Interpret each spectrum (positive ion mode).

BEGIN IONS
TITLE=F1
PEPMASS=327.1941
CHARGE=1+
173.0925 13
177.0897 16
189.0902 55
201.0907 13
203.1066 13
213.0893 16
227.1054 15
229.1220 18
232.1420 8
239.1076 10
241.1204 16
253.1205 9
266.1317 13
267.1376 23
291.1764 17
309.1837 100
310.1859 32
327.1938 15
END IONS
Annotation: Ion formula C21H27O3+; adduct and structure open. (p = 1.00). Eluted at 4.6 min.
Peak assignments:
327.1938: C21H27O3+ precursor
309.1837: C21H25O2+
267.1376: C18H19O2+
253.1205: C17H17O2+
241.1204: C16H17O2+
229.1220: C15H17O2+
227.1054: C15H15O2+
213.0893: C14H13O2+
203.1066: C13H15O2+
201.0907: C13H13O2+
189.0902: C12H13O2+
177.0897: C11H13O2+

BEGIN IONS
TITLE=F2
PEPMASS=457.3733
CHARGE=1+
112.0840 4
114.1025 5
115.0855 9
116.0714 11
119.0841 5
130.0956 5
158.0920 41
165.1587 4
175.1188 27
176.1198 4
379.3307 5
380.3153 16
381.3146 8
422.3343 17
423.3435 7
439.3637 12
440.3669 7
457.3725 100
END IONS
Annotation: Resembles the [M+H]+ spectrum of FA 18:1 amide of arginine (m/z 439.3643); the precursor differs by +H2O. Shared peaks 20, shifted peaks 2. That gives C24H49N4O4+. The formula is firmer than the structure. Eluted at 4.7 min.
Peak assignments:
457.3725: C24H49N4O4+ precursor
439.3637: C24H47N4O3+
423.3435: C24H45N3O3+•
422.3343: C24H44N3O3+
380.3153: C23H42NO3+
379.3307: C23H43N2O2+
175.1188: C6H15N4O2+
158.0920: C6H12N3O2+
130.0956: C5H12N3O+
115.0855: C5H11N2O+
114.1025: C5H12N3+

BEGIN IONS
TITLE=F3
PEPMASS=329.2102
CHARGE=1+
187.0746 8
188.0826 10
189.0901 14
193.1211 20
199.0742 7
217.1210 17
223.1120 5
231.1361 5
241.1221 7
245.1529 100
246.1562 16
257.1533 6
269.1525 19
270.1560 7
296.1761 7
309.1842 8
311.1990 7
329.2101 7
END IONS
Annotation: Ion formula C21H29O3+; adduct and structure open. (p = 1.00). Eluted at 4.8 min.
Peak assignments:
329.2101: C21H29O3+ precursor
311.1990: C21H27O2+
269.1525: C18H21O2+
257.1533: C17H21O2+
245.1529: C16H21O2+
241.1221: C16H17O2+
231.1361: C15H19O2+
217.1210: C14H17O2+
199.0742: C13H11O2+
193.1211: C12H17O2+
189.0901: C12H13O2+
188.0826: C12H12O2+•
187.0746: C12H11O2+

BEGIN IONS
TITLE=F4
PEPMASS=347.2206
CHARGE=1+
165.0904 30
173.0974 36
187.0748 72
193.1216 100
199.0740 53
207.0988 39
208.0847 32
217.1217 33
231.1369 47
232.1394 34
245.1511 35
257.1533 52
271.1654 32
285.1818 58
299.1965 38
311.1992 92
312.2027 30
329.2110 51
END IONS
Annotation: C21H31O4+; most likely C21H30O4 as [M+H]+. No structure assigned. (p = 0.94). Eluted at 4.9 min.
Peak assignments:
329.2110: C21H29O3+
311.1992: C21H27O2+
285.1818: C19H25O2+
257.1533: C17H21O2+
245.1511: C16H21O2+
231.1369: C15H19O2+
217.1217: C14H17O2+
207.0988: C12H15O3+
193.1216: C12H17O2+
187.0748: C12H11O2+
165.0904: C10H13O2+

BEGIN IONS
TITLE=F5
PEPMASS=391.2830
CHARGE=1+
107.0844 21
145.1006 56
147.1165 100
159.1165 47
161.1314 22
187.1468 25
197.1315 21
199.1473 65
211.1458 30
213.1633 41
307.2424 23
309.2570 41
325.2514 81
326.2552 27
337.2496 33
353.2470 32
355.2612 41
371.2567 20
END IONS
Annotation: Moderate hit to 12-Ketolithocholic acid, CC(CCC(=O)O)C1CCC2C3CCC4CC(O)CCC4(C)C3CC(=O)C12C; C24H38O4 as [M+H]+. The formula is firmer than the structure. Compound class: Lipids and lipid-like molecules / Steroids and steroid derivatives. Eluted at 5.0 min.
Peak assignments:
355.2612: C24H35O2+
337.2496: C24H33O+
309.2570: C23H33+
213.1633: C16H21+
211.1458: C16H19+
199.1473: C15H19+
187.1468: C14H19+
161.1314: C12H17+
159.1165: C12H15+
147.1165: C11H15+
145.1006: C11H13+
107.0844: C8H11+

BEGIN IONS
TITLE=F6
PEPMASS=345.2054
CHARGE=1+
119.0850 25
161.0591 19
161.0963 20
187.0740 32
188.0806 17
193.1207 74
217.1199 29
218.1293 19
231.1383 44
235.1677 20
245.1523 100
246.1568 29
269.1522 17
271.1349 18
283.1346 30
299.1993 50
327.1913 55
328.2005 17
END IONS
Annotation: Ion formula C21H29O4+; adduct and structure open. (p = 1.00). Eluted at 5.2 min.
Peak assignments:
328.2005: C21H28O3+•
327.1913: C21H27O3+
299.1993: C20H27O2+
269.1522: C18H21O2+
245.1523: C16H21O2+
235.1677: C15H23O2+
231.1383: C15H19O2+
218.1293: C14H18O2+•
217.1199: C14H17O2+
193.1207: C12H17O2+
187.0740: C12H11O2+
161.0963: C11H13O+
161.0591: C10H9O2+
119.0850: C9H11+

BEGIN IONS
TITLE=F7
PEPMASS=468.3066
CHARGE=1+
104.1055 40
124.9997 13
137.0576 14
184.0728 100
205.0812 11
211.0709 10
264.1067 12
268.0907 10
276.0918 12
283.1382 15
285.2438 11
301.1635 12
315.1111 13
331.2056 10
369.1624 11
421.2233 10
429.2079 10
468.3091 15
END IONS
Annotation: LPC 14:0, C22H46NO7P, [M+H]+; lysophosphatidylcholine by its class-specific fragments. Branching and the place of the chain on the backbone are not determined. Eluted at 5.3 min.
Peak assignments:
468.3091: C22H47NO7P+ precursor
285.2438: C20H31N+•
211.0709: C7H16O5P+
184.0728: C5H15NO4P+
124.9997: C2H6O4P+
104.1055: C5H14NO+

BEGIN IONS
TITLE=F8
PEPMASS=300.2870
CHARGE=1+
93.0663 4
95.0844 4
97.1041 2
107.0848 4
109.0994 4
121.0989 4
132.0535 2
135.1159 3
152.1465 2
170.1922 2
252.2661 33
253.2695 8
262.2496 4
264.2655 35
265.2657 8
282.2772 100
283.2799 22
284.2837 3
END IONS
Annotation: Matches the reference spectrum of SPB 18:1;O2: C18H37NO2, ion [M+H]+. The places of the oxygens and of any double bond are not determined. Class: sphingoid base. Eluted at 5.5 min.
Peak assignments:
282.2772: C18H36NO+
264.2655: C18H34N+
252.2661: C17H34N+
135.1159: C10H15+
109.0994: C8H13+
107.0848: C8H11+
95.0844: C7H11+

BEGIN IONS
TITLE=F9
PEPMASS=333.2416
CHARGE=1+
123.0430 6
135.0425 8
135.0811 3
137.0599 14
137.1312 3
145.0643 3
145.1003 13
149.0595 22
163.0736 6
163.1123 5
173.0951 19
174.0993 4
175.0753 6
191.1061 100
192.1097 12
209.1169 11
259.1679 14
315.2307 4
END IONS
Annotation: Ion formula C21H33O3+; adduct and structure open. (p = 1.00). Eluted at 5.7 min.
Peak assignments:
315.2307: C21H31O2+
259.1679: C17H23O2+
209.1169: C12H17O3+
191.1061: C12H15O2+
175.0753: C11H11O2+
173.0951: C12H13O+
163.0736: C10H11O2+
149.0595: C9H9O2+
145.1003: C11H13+
137.0599: C8H9O2+
135.0425: C8H7O2+
123.0430: C7H7O2+

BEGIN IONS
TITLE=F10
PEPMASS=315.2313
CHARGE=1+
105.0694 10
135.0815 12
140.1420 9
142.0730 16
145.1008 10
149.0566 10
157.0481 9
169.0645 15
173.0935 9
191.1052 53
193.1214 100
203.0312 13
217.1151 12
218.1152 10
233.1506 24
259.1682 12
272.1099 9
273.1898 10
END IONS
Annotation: Ion formula C21H31O2+; adduct and structure open. (p = 0.97). Eluted at 5.7 min.
Structure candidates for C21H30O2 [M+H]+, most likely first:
Isotetrahydrocannabinol, C=C(C)C1CCC2(C)CC1c1c(O)cc(CCCCC)cc1O2 0.14
delta9-Tetrahydrocannabinol, CCCCCc1cc(O)c2c(c1)OC(C)(C)C1CCC(C)=CC21 0.09
CCCCCc1cc(O)c2c(c1)OC1(C)CC=C(C(C)C)C2C1 0.08
CCCCCc1cc(O)c2c(c1)OC1(C)CCC(=C(C)C)C2C1 0.06
Abnormal cannabidiol, C=C(C)C1CCC(C)=CC1c1c(O)cc(O)cc1CCCCC 0.04
none of these 0.59
Peak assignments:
259.1682: C17H23O2+
233.1506: C15H21O2+
193.1214: C12H17O2+
191.1052: C12H15O2+
169.0645: C12H9O+
145.1008: C11H13+
105.0694: C8H9+

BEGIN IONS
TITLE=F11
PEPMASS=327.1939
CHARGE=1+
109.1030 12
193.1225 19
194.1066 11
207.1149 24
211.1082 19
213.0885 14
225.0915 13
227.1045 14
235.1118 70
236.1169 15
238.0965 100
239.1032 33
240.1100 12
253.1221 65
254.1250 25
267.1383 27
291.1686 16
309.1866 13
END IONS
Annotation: Ion formula C21H27O3+; adduct and structure open. (p = 0.98). Eluted at 5.7 min.
Structure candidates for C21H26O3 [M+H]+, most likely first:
3-(1-hydroxypentyl)-6,6,9-trimethylbenzo[c]chromen-1-ol, CCCCC(O)c1cc(O)c2c(c1)OC(C)(C)c1ccc(C)cc1-2 0.07
11-Hydroxycannabinol, CCCCCc1cc(O)c2c(c1)OC(C)(C)c1ccc(CO)cc1-2 0.03
none of these 0.90
Peak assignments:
267.1383: C18H19O2+
253.1221: C17H17O2+
238.0965: C16H14O2+•
227.1045: C15H15O2+
225.0915: C15H13O2+
213.0885: C14H13O2+
207.1149: C16H15+
194.1066: C15H14+•
193.1225: C12H17O2+

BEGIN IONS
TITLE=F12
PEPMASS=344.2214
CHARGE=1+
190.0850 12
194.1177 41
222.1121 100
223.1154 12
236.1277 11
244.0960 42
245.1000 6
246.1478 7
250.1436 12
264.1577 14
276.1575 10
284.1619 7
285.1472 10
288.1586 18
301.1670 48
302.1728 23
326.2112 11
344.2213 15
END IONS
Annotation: C21H30NO3+; most likely C21H29NO3 as [M+H]+. No structure assigned. Class: Prenol lipids. (p = 0.98). Eluted at 5.9 min.
Structure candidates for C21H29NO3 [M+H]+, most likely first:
C=C(C)C1CCC(C)=CC1c1c(O)cc(CCCCC)c(N=O)c1O 0.42
none of these 0.58
Peak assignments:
344.2213: C21H30NO3+ precursor
326.2112: C21H28NO2+
301.1670: C18H23NO3+•
288.1586: C17H22NO3+
285.1472: C18H21O3+
284.1619: C18H22NO2+
276.1575: C16H22NO3+
264.1577: C15H22NO3+
250.1436: C14H20NO3+
246.1478: C15H20NO2+
244.0960: C14H14NO3+
236.1277: C13H18NO3+
222.1121: C12H16NO3+
194.1177: C11H16NO2+
190.0850: C11H12NO2+

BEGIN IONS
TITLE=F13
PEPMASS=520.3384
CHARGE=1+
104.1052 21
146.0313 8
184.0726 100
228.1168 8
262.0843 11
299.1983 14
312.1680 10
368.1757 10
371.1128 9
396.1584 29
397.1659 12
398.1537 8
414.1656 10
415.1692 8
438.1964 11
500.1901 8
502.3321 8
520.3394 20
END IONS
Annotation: Level 3: LPC 18:2 | C26H50NO7P | [M+H]+. The chain is known only by its carbons and double bonds. Eluted at 6.0 min.
Peak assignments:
520.3394: C26H51NO7P+ precursor
299.1983: C13H32O5P+
184.0726: C5H15NO4P+
104.1052: C5H14NO+

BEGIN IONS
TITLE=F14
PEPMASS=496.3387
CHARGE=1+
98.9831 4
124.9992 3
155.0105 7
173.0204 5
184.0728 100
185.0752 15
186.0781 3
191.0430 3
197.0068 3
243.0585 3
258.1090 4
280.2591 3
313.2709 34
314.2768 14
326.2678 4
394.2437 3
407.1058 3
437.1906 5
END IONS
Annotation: Ion formula C24H51NO7P+; adduct and structure open. Class: Glycerophospholipids. (p = 1.00). Eluted at 6.1 min.
Peak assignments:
326.2678: C19H36NO3+
313.2709: C19H37O3+
184.0728: C5H15NO4P+
173.0204: C3H10O6P+
155.0105: C3H8O5P+
98.9831: H4O4P+

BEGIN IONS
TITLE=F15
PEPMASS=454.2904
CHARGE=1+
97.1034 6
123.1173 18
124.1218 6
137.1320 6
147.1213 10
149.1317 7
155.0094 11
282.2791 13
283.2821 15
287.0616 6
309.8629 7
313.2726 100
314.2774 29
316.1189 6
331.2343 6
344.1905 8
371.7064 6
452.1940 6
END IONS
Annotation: [M+H]+ of LPE 16:0, C21H44NO7P (rule-based lipid annotation). Eluted at 6.2 min.
Peak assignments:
313.2726: C19H37O3+
282.2791: C18H36NO+
155.0094: C3H8O5P+
149.1317: C11H17+
137.1320: C10H17+
123.1173: C9H15+

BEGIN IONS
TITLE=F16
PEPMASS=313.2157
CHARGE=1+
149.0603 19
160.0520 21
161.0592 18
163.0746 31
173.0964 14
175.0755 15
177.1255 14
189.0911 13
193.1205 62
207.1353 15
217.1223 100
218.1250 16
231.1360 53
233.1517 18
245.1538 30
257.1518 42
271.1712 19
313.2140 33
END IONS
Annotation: Ion formula C21H29O2+; adduct and structure open. (p = 0.95). Eluted at 6.5 min.
Structure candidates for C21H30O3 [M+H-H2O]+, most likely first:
11-Hydroxy-THC, CCCCCc1cc(O)c2c(c1)OC(C)(C)C1CCC(CO)=CC21 0.31
7-Hydroxycannabidiol, C=C(C)C1CCC(CO)=CC1c1c(O)cc(CCCCC)cc1O 0.14
Cannabielsoin, C=C(C)C1CCC(C)(O)C2Oc3cc(CCCCC)cc(O)c3C12 0.12
6beta-hydroxycannabidiol, C=C(C)C1CC(O)C(C)=CC1c1c(O)cc(CCCCC)cc1O 0.09
CCCCCc1cc(O)c2c(c1)OC(C)(CC(O)C=C(C)C)C=C2 0.06
none of these 0.28
Peak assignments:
313.2140: C21H29O2+ precursor
257.1518: C17H21O2+
245.1538: C16H21O2+
233.1517: C15H21O2+
231.1360: C15H19O2+
217.1223: C14H17O2+
207.1353: C13H19O2+
193.1205: C12H17O2+
189.0911: C12H13O2+
177.1255: C12H17O+
175.0755: C11H11O2+
173.0964: C12H13O+
163.0746: C10H11O2+
161.0592: C10H9O2+
160.0520: C10H8O2+•

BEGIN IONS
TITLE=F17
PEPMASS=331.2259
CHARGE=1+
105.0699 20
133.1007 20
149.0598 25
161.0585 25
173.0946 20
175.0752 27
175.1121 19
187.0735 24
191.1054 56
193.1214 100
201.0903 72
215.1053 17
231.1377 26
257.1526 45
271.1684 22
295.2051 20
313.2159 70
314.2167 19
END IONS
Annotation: Ion formula C21H31O3+; adduct and structure open. (p = 1.00). Eluted at 6.5 min.
Peak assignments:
313.2159: C21H29O2+
295.2051: C21H27O+
271.1684: C18H23O2+
257.1526: C17H21O2+
231.1377: C15H19O2+
215.1053: C14H15O2+
201.0903: C13H13O2+
193.1214: C12H17O2+
191.1054: C12H15O2+
187.0735: C12H11O2+
175.1121: C12H15O+
175.0752: C11H11O2+
173.0946: C12H13O+
161.0585: C10H9O2+
149.0598: C9H9O2+
133.1007: C10H13+
105.0699: C8H9+

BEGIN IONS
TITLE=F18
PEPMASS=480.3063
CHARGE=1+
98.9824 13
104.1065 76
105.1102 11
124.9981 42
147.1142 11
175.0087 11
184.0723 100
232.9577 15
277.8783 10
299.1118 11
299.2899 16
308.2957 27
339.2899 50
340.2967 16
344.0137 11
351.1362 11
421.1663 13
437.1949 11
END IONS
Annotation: Tentative composition C23H47NO7P+. Class: Glycerophospholipids. (p = 0.79). Eluted at 6.6 min.
Peak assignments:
339.2899: C21H39O3+
184.0723: C5H15NO4P+
124.9981: C2H6O4P+
104.1065: C5H14NO+
98.9824: H4O4P+

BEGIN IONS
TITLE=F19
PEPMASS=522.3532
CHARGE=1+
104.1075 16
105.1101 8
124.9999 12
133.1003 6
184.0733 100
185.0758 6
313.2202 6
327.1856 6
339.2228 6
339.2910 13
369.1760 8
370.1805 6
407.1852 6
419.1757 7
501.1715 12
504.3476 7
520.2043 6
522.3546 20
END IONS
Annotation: Fragments are those of a lysophosphatidylcholine. Mass fits LPC 18:1, C26H52NO7P, as [M+H]+. Eluted at 6.6 min.
Peak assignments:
522.3546: C26H53NO7P+ precursor
339.2910: C24H37N+•
133.1003: C10H13+
124.9999: C2H6O4P+
104.1075: C5H14NO+

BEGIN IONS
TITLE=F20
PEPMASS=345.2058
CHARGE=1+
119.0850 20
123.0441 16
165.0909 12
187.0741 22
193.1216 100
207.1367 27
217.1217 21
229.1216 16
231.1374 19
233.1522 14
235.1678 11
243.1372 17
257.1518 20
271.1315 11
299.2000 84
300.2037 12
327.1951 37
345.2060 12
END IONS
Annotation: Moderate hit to 11-Nor-9-carboxy-.DELTA.9-THC, CCCCCc1cc(O)c2c(c1)OC(C)(C)C1CCC(C(=O)O)=CC21; C21H28O4 as [M+H]+. The formula is firmer than the structure. Class: Organoheterocyclic compounds > Benzopyrans. Eluted at 6.7 min.
Peak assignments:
345.2060: C21H29O4+ precursor
327.1951: C21H27O3+
299.2000: C20H27O2+
257.1518: C17H21O2+
231.1374: C15H19O2+
229.1216: C15H17O2+
217.1217: C14H17O2+
193.1216: C12H17O2+
187.0741: C12H11O2+
165.0909: C10H13O2+
123.0441: C7H7O2+
119.0850: C9H11+

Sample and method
Species: Homo sapiens
MS platform: maXis
Preparation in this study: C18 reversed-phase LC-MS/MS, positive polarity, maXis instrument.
Method: C18 LC-MS/MS, positive mode, maXis
Clinical group: inflammatory bowel disease
Material: stool
Dataset: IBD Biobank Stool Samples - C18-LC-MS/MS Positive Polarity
Keywords: Human, IBD, Stool
Accession: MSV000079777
